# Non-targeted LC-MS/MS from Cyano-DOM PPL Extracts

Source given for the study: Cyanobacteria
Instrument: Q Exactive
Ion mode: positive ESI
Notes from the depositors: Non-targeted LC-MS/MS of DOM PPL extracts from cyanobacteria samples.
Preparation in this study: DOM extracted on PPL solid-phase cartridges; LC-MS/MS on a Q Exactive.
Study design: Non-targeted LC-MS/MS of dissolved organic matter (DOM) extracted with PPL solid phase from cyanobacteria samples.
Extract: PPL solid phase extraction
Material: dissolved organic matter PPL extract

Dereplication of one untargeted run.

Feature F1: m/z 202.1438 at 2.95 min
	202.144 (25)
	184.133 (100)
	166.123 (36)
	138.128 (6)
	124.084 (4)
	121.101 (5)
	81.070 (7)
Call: Assigned ions: 184.133 C10H18NO2+, 166.123 C10H16NO+, 138.128 C9H16N+, 81.070 C6H9+. Ion C10H20NO3+, likely [M+H]+ of C10H19NO3; structure open.
Chance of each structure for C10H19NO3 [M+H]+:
10-amino-9-oxodecanoic acid, NCC(=O)CCCCCCCC(=O)O (0.10)
not listed (0.90)

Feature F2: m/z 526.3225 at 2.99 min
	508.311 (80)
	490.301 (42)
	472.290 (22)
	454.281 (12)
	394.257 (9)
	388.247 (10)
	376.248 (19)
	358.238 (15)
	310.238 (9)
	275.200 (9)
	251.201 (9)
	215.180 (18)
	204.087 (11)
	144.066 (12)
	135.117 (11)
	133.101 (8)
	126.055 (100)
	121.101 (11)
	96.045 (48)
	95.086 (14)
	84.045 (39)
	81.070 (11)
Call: Fragment formulas: 508.311 C24H46NO10+, 126.055 C6H8NO2+, 96.045 C5H6NO+. Tentative composition C24H48NO11+.

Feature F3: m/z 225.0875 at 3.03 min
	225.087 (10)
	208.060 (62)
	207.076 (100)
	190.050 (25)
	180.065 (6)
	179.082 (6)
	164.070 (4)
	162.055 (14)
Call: Fragment formulas: 208.060 C10H10NO4+, 207.076 C10H11N2O3+. Ion formula C10H13N2O4+; adduct and structure open.

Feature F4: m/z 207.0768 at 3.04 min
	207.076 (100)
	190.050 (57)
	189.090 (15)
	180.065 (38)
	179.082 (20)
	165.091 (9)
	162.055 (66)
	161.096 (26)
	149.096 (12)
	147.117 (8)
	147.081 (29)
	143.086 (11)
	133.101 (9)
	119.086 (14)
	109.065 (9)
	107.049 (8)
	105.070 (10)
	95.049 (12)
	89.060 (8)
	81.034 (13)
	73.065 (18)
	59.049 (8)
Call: Fragments: 190.050 C10H8NO3+, 180.065 C9H10NO3+, 162.055 C9H8NO2+. Ion formula C10H11N2O3+; adduct and structure open.

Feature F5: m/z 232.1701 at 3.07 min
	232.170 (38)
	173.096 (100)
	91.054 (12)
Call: Assigned ions: 173.096 C12H13O+, 91.054 C7H7+. Ion formula C15H22NO+; adduct and structure open.

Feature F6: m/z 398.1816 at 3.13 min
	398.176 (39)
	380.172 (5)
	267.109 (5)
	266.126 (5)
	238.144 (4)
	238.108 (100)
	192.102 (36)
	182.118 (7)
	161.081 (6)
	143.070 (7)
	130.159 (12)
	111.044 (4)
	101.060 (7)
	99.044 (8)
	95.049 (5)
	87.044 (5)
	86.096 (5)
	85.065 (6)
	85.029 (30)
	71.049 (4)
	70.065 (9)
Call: Assigned ions: 238.108 C12H16NO4+, 192.102 C11H14NO2+, 130.159 C8H20N+, 99.044 C5H7O2+, 85.029 C4H5O2+, 70.065 C4H8N+. Tentative composition C19H28NO8+.

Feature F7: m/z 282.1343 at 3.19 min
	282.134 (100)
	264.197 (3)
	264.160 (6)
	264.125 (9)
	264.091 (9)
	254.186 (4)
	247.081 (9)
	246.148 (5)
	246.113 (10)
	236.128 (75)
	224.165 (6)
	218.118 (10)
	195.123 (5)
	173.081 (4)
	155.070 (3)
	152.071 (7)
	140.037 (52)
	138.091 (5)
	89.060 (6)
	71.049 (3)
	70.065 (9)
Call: Main product ions: 246.113 C14H16NO3+, 236.128 C13H18NO3+, 218.118 C13H16NO2+, 152.071 C8H10NO2+, 89.060 C4H9O2+, 70.065 C4H8N+. Ion formula C14H20NO5+; adduct and structure open.

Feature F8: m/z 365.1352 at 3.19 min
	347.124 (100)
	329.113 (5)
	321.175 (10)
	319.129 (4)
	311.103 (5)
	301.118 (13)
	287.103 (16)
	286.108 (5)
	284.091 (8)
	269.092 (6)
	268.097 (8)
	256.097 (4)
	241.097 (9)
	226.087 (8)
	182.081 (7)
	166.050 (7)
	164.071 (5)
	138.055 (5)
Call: Assigned ions: 347.124 C17H19N2O6+, 301.118 C16H17N2O4+, 287.103 C15H15N2O4+. Ion C17H21N2O7+, likely [M+H]+ of C17H20N2O7; structure open.

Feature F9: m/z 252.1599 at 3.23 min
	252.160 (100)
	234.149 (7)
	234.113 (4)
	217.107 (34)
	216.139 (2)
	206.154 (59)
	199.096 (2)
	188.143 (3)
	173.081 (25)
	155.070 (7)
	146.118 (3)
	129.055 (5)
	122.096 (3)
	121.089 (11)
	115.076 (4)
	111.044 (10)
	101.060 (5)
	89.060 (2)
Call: Fragments: 206.154 C13H20NO+, 111.044 C6H7O2+. Ion C14H22NO3+, likely [M+H]+ of C14H21NO3; structure open.
Chance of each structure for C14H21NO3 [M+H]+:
2-[(2-hydroxy-2-phenylethyl)amino]-4-methylpentanoic acid, CC(C)CC(NCC(O)c1ccccc1)C(=O)O (0.06)
2-[(2-hydroxy-2-phenylethyl)amino]hexanoic acid, CCCCC(NCC(O)c1ccccc1)C(=O)O (0.04)
not listed (0.90)

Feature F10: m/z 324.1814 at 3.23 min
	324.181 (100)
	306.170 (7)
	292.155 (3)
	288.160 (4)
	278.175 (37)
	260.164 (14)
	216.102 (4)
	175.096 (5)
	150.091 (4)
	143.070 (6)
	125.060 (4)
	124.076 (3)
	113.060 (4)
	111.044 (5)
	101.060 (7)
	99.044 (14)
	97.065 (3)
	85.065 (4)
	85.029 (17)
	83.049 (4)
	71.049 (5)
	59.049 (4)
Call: Assigned ions: 306.170 C17H24NO4+, 278.175 C16H24NO3+, 260.164 C16H22NO2+, 101.060 C5H9O2+, 99.044 C5H7O2+, 85.029 C4H5O2+. Ion C17H26NO5+, likely [M+H]+ of C17H25NO5; structure open.

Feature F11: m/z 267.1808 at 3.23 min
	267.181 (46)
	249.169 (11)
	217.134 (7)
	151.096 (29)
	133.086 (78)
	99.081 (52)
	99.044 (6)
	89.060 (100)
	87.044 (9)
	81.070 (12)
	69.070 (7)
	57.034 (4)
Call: Fragment formulas: 133.086 C6H13O3+, 89.060 C4H9O2+. Ion C12H27O6+, likely [M+H]+ of C12H26O6; structure open.

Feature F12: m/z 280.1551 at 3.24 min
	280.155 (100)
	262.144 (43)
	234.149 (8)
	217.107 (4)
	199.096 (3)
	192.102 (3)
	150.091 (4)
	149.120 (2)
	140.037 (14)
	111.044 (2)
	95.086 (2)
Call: Fragments: 262.144 C15H20NO3+, 234.149 C14H20NO2+, 150.091 C9H12NO+. Ion formula C15H22NO4+; adduct and structure open.
